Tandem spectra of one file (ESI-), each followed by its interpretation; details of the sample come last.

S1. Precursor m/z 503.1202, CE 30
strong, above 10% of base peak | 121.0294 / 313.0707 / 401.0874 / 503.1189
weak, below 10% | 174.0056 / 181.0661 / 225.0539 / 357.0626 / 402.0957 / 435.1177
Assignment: The ion is C24H23O12-. (p = 0.97). Observed at 696 s.
Annotated peaks: m/z 503.1189 C24H23O12- precursor | m/z 401.0874 C20H17O9- | m/z 357.0626 C18H13O8- | m/z 313.0707 C17H13O6- | m/z 181.0661 C13H9O- | m/z 121.0294 C7H5O2-

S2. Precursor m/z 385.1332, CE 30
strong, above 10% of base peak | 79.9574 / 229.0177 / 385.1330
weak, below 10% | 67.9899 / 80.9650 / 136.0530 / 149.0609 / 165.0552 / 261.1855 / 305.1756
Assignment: Likely formula C18H26O7S ([M-H]-, ion C18H25O7S-). (p = 0.99). Observed at 665 s.
Structure candidates for C18H26O7S [M-H]-, most likely first: Cc1c(OS(=O)(=O)O)cc2c(c1C)OC(C)(CCCC(C)C(=O)O)CC2 (in silico), p=20% | something else, p=80%
Annotated peaks: m/z 385.1330 C18H25O7S- precursor | m/z 305.1756 C18H25O4- | m/z 261.1855 C17H25O2- | m/z 229.0177 C9H9O5S- | m/z 165.0552 C9H9O3- | m/z 149.0609 C9H9O2- | m/z 136.0530 C8H8O2-• | m/z 80.9650 HO3S- | m/z 67.9899 C3O2-•

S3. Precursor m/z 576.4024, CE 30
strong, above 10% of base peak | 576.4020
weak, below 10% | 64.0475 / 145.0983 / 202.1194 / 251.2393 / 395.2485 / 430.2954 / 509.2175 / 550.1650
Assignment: The ion is C32H54N3O6-. Class: Steroids and steroid derivatives. (p = 0.99). Observed at 677 s.
Annotated peaks: m/z 576.4020 C32H54N3O6- precursor | m/z 430.2954 C26H40NO4- | m/z 202.1194 C8H16N3O3- | m/z 145.0983 C6H13N2O2-

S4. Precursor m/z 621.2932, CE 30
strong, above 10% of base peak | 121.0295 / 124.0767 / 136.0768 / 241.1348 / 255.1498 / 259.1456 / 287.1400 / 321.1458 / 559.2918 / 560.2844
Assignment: Likely formula C33H42N4O8 ([M-H]-, ion C33H41N4O8-). Class: Tetrapyrroles and derivatives. (p = 0.93). Observed at 701 s.
Annotated peaks: m/z 559.2918 C32H39N4O5- | m/z 321.1458 C16H21N2O5- | m/z 287.1400 C16H19N2O3- | m/z 259.1456 C15H19N2O2- | m/z 255.1498 C16H19N2O- | m/z 241.1348 C15H17N2O- | m/z 136.0768 C8H10NO- | m/z 124.0767 C7H10NO- | m/z 121.0295 C7H5O2-

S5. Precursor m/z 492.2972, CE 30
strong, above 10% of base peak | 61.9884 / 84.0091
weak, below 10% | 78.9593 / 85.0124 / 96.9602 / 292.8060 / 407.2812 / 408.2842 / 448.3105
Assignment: The ion is best explained as C27H42NO7-. Observed at 698 s.
Annotated peaks: m/z 84.0091 C3H2NO2-

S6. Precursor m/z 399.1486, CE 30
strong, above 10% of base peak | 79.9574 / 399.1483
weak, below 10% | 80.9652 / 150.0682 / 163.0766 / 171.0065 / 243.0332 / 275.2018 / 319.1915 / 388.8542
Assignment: Likely formula C19H28O7S ([M-H]-, ion C19H27O7S-). Class: Benzopyrans. (p = 0.98). Observed at 683 s.
Structure candidates for C19H28O7S [M-H]-, most likely first: Cc1c(C)c2c(c(C)c1OS(=O)(=O)O)CCC(C)(CCCC(C)C(=O)O)O2 (in silico), p=23% | something else, p=77%
Annotated peaks: m/z 399.1483 C19H27O7S- precursor | m/z 319.1915 C19H27O4- | m/z 243.0332 C10H11O5S- | m/z 163.0766 C10H11O2- | m/z 80.9652 HO3S-

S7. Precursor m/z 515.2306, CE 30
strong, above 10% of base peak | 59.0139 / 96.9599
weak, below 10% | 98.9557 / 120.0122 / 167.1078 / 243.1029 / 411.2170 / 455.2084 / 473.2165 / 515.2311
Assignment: The ion is C28H35O9-. (p = 0.96). Observed at 701 s.
Annotated peaks: m/z 515.2311 C28H35O9- precursor | m/z 473.2165 C26H33O8- | m/z 455.2084 C26H31O7- | m/z 411.2170 C25H31O5- | m/z 167.1078 C10H15O2- | m/z 59.0139 C2H3O2-

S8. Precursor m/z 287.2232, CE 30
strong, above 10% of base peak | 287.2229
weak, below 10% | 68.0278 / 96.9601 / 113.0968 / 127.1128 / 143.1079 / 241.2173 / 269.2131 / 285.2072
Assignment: The ion is C16H31O4-. Class: Fatty Acyls. (p = 1.00). Observed at 693 s.
Annotated peaks: m/z 287.2229 C16H31O4- precursor | m/z 269.2131 C16H29O3- | m/z 241.2173 C15H29O2- | m/z 143.1079 C8H15O2- | m/z 127.1128 C8H15O- | m/z 113.0968 C7H13O-

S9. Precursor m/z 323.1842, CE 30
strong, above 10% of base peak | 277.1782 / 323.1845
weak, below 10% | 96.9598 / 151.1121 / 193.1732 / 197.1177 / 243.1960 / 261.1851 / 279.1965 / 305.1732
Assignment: The ion is C16H28NaO5-. Class: Fatty Acyls. This ion alone may not settle the call. (p = 0.98). Observed at 685 s.
Annotated peaks: m/z 323.1845 C16H28NaO5- precursor | m/z 305.1732 C16H26NaO4- | m/z 277.1782 C15H26NaO3- | m/z 243.1960 C14H27O3- | m/z 197.1177 C11H17O3- | m/z 151.1121 C10H15O-

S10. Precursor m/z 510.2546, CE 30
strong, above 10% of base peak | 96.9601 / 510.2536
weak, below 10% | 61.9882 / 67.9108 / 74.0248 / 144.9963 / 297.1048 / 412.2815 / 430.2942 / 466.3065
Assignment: Likely formula C26H41NO7S ([M-H]-, ion C26H40NO7S-). Class: Steroids and steroid derivatives. (p = 0.98). Observed at 688 s.
Structure candidates for C26H41NO7S [M-H]-, most likely first: CC(CCC(=O)NCC(=O)O)C1CCC2C3CC=C4CC(OS(=O)(=O)O)CCC4(C)C3CCC12C, p=49% | something else, p=51%
Annotated peaks: m/z 510.2536 C26H40NO7S- precursor | m/z 96.9601 HO4S- | m/z 74.0248 C2H4NO2-

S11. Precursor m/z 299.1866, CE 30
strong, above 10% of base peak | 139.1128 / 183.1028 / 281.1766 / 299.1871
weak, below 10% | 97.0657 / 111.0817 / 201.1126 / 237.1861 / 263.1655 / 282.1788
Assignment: Likely formula C16H28O5 ([M-H]-, ion C16H27O5-). Class: Fatty Acyls. (p = 1.00). Observed at 704 s.
Annotated peaks: m/z 299.1871 C16H27O5- precursor | m/z 281.1766 C16H25O4- | m/z 263.1655 C16H23O3- | m/z 237.1861 C15H25O2- | m/z 201.1126 C10H17O4- | m/z 183.1028 C10H15O3- | m/z 139.1128 C9H15O- | m/z 111.0817 C7H11O- | m/z 97.0657 C6H9O-

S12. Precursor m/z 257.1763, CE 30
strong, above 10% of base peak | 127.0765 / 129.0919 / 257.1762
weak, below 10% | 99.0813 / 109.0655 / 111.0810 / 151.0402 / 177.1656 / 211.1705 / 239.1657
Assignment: The ion is C14H25O4-. Class: Fatty Acyls. (p = 1.00). Observed at 676 s.
Annotated peaks: m/z 257.1762 C14H25O4- precursor | m/z 239.1657 C14H23O3- | m/z 211.1705 C13H23O2- | m/z 177.1656 C13H21- | m/z 129.0919 C7H13O2- | m/z 127.0765 C7H11O2- | m/z 111.0810 C7H11O- | m/z 109.0655 C7H9O- | m/z 99.0813 C6H11O-

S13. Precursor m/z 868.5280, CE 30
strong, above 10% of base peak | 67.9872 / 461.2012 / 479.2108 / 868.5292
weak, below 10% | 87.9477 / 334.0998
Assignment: No confident match or formula. Observed at 667 s.

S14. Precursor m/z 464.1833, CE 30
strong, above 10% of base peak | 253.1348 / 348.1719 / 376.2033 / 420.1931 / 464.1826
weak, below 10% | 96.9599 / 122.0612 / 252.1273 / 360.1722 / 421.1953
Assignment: Likely formula C25H27N3O6 ([M-H]-, ion C25H26N3O6-). Class: Tetrapyrroles and derivatives. (p = 0.97). Observed at 665 s.
Structure candidates for C25H27N3O6 [M-H]-, most likely first: Uroerythrin, C=CC1=C(C)C(=O)N=C1C=c1[nH]c(=Cc2[nH]c(O)c(C)c2CCC(=O)O)c(CCC(=O)O)c1C, p=43% | C=CC1=C(C)C(C=c2[nH]c(=Cc3[nH]c(O)c(C)c3CCC(=O)O)c(CCC(=O)O)c2C)=NC1=O, p=23% | something else, p=34%
Annotated peaks: m/z 464.1826 C25H26N3O6- precursor | m/z 420.1931 C24H26N3O4- | m/z 376.2033 C23H26N3O2- | m/z 360.1722 C22H22N3O2- | m/z 348.1719 C21H22N3O2- | m/z 253.1348 C16H17N2O- | m/z 252.1273 C16H16N2O-• | m/z 122.0612 C7H8NO-

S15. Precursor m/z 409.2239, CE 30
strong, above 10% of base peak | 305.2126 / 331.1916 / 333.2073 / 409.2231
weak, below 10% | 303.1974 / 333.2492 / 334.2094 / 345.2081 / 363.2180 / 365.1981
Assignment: The ion is C22H33O7-. (p = 0.98). Observed at 659 s.
Annotated peaks: m/z 409.2231 C22H33O7- precursor | m/z 363.2180 C21H31O5- | m/z 333.2073 C20H29O4- | m/z 331.1916 C20H27O4- | m/z 305.2126 C19H29O3- | m/z 303.1974 C19H27O3-

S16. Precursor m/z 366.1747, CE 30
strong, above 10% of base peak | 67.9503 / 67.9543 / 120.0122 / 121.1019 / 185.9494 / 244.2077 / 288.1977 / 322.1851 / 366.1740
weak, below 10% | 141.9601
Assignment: Likely formula C19H29NO4S ([M-H]-, ion C19H28NO4S-). Class: Carboxylic acids and derivatives. (p = 0.93). Observed at 703 s.
Annotated peaks: m/z 366.1740 C19H28NO4S- precursor | m/z 322.1851 C18H28NO2S- | m/z 288.1977 C18H26NO2- | m/z 244.2077 C17H26N- | m/z 141.9601 C4NO3S- | m/z 121.1019 C9H13- | m/z 120.0122 C3H6NO2S-

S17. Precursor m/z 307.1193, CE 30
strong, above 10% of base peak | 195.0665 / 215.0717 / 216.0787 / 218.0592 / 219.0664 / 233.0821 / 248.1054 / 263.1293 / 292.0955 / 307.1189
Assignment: The ion is C16H19O6-. (p = 1.00). Observed at 700 s.
Annotated peaks: m/z 307.1189 C16H19O6- precursor | m/z 292.0955 C15H16O6-• | m/z 263.1293 C15H19O4- | m/z 248.1054 C14H16O4-• | m/z 233.0821 C13H13O4- | m/z 219.0664 C12H11O4- | m/z 218.0592 C12H10O4-• | m/z 216.0787 C13H12O3-• | m/z 215.0717 C13H11O3- | m/z 195.0665 C10H11O4-

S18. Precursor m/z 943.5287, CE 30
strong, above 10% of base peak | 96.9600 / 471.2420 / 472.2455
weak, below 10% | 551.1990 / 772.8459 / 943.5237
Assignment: Unknown. Observed at 671 s.

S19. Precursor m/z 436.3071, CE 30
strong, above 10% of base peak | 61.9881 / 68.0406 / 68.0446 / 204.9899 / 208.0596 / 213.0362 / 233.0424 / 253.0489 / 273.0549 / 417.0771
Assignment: No annotation. Observed at 699 s.

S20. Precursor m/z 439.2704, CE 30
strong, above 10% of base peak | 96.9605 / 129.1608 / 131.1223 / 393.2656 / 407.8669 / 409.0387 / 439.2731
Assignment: The ion is C24H39O7-. (p = 1.00). Observed at 703 s.
Annotated peaks: m/z 439.2731 C24H39O7- precursor | m/z 393.2656 C23H37O5-

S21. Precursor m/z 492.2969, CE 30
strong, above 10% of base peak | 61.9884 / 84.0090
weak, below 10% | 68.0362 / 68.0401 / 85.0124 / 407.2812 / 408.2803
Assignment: Formula only (level 4): ion C27H42NO7-; adduct uncertain. Observed at 666 s.
Annotated peaks: m/z 407.2812 C24H39O5- | m/z 84.0090 C3H2NO2-

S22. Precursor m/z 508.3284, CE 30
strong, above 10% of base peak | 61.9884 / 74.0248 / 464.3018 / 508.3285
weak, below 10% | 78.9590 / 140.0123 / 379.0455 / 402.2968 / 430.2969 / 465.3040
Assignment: The ion is C28H46NO7-. (p = 1.00). Observed at 688 s.
Annotated peaks: m/z 508.3285 C28H46NO7- precursor | m/z 464.3018 C26H42NO6- | m/z 430.2969 C26H40NO4- | m/z 140.0123 C6H4O4-• | m/z 74.0248 C2H4NO2-

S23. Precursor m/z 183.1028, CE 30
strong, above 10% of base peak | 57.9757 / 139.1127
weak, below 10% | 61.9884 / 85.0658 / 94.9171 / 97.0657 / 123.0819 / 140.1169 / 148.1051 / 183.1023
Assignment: Likely formula C10H16O3 ([M-H]-, ion C10H15O3-). (p = 0.94). Observed at 697 s.
Annotated peaks: m/z 183.1023 C10H15O3- precursor | m/z 139.1127 C9H15O- | m/z 97.0657 C6H9O- | m/z 85.0658 C5H9O-

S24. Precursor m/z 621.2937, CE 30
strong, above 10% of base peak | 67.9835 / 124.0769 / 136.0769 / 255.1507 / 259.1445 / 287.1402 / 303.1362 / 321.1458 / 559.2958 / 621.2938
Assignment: Likely formula C33H42N4O8 ([M-H]-, ion C33H41N4O8-). Class: Tetrapyrroles and derivatives. (p = 0.97). Observed at 680 s.
Annotated peaks: m/z 621.2938 C33H41N4O8- precursor | m/z 321.1458 C16H21N2O5- | m/z 287.1402 C16H19N2O3- | m/z 259.1445 C15H19N2O2- | m/z 255.1507 C16H19N2O- | m/z 136.0769 C8H10NO- | m/z 124.0769 C7H10NO-

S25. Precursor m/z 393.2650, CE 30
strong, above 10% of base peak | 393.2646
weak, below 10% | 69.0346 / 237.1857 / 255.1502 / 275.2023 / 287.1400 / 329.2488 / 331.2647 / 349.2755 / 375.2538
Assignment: The ion is C23H37O5-. (p = 1.00). Observed at 703 s.
Annotated peaks: m/z 393.2646 C23H37O5- precursor | m/z 375.2538 C23H35O4- | m/z 349.2755 C22H37O3- | m/z 331.2647 C22H35O2- | m/z 329.2488 C22H33O2- | m/z 275.2023 C18H27O2- | m/z 237.1857 C15H25O2- | m/z 69.0346 C4H5O-

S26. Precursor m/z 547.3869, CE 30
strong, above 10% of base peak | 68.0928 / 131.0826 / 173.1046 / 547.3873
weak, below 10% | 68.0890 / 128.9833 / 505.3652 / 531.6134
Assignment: Likely formula C30H52N4O5 ([M-H]-, ion C30H51N4O5-). (p = 0.96). Observed at 679 s.
Structure candidates for C30H52N4O5 [M-H]-, most likely first: Arg-UDCA, CC(CCC(=O)NC(CCCNC(=N)N)C(=O)O)C1CCC2C3C(O)CC4CC(O)CCC4(C)C3CCC12C, p=13% | Arg-DCA, CC(CCC(=O)NC(CCCNC(=N)N)C(=O)O)C1CCC2C3CCC4CC(O)CCC4(C)C3CC(O)C12C, p=4% | Arg-HDCA, CC(CCC(=O)NC(CCCNC(=N)N)C(=O)O)C1CCC2C3CC(O)C4CC(O)CCC4(C)C3CCC12C (in silico), p=3% | something else, p=80%
Annotated peaks: m/z 547.3873 C30H51N4O5- precursor | m/z 505.3652 C29H49N2O5- | m/z 173.1046 C6H13N4O2- | m/z 131.0826 C5H11N2O2- | m/z 128.9833 C4HO5-

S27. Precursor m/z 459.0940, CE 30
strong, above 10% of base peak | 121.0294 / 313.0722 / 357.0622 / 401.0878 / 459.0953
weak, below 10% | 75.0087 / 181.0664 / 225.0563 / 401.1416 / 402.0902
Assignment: Likely formula C22H20O11 ([M-H]-, ion C22H19O11-). (p = 0.92). Observed at 695 s.
Annotated peaks: m/z 459.0953 C22H19O11- precursor | m/z 401.0878 C20H17O9- | m/z 357.0622 C18H13O8- | m/z 313.0722 C17H13O6- | m/z 225.0563 C14H9O3- | m/z 181.0664 C13H9O- | m/z 121.0294 C7H5O2- | m/z 75.0087 C2H3O3-

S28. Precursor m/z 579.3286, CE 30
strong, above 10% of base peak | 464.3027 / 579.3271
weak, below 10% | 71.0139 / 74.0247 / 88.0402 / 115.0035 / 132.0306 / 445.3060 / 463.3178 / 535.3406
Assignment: Likely formula C30H48N2O9 ([M-H]-, ion C30H47N2O9-). Class: Steroids and steroid derivatives. (p = 0.97). Observed at 667 s.
Structure candidates for C30H48N2O9 [M-H]-, most likely first: CC(CCC(=O)NCC(=O)NC(CC(=O)O)C(=O)O)C1CCC2C3C(O)CC4CC(O)CCC4(C)C3CC(O)C12C (in silico), p=10% | CC(CCC(=O)NCC(=O)NC(CC(=O)O)C(=O)O)C1CCC2C3C(O)C(O)C4CC(O)CCC4(C)C3CCC12C (in silico), p=8% | something else, p=82%
Annotated peaks: m/z 579.3271 C30H47N2O9- precursor | m/z 535.3406 C29H47N2O7- | m/z 464.3027 C26H42NO6- | m/z 463.3178 C26H43N2O5- | m/z 445.3060 C26H41N2O4- | m/z 132.0306 C4H6NO4- | m/z 115.0035 C4H3O4- | m/z 88.0402 C3H6NO2- | m/z 74.0247 C2H4NO2- | m/z 71.0139 C3H3O2-

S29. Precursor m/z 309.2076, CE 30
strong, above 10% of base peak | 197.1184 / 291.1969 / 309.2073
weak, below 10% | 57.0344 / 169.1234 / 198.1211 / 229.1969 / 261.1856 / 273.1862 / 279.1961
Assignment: Likely formula C18H30O4 ([M-H]-, ion C18H29O4-). Class: Fatty Acyls. (p = 0.99). Observed at 693 s.
Annotated peaks: m/z 309.2073 C18H29O4- precursor | m/z 291.1969 C18H27O3- | m/z 279.1961 C17H27O3- | m/z 273.1862 C18H25O2- | m/z 261.1856 C17H25O2- | m/z 229.1969 C17H25- | m/z 197.1184 C11H17O3- | m/z 169.1234 C10H17O2- | m/z 57.0344 C3H5O-

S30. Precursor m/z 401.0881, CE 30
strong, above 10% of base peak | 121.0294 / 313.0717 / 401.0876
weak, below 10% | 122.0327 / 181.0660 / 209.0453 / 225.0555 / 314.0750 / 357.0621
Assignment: Best ion formula, uncertain: C20H17O9-. (p = 0.66). Observed at 675 s.
Structure candidates for C20H18O9 [M-H]-, most likely first: O=C(O)c1ccc(C(=O)OCCOC(=O)c2ccc(C(=O)OCCO)cc2)cc1, p=34% | O=C(O)c1ccc(C(=O)OCCOCCOC(=O)c2ccc(C(=O)O)cc2)cc1, p=8% | something else, p=58%
Annotated peaks: m/z 401.0876 C20H17O9- precursor | m/z 357.0621 C18H13O8- | m/z 313.0717 C17H13O6- | m/z 225.0555 C14H9O3- | m/z 181.0660 C13H9O- | m/z 121.0294 C7H5O2-

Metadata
Instrument: Thermo Scientific Q Exactive Plus
Accession: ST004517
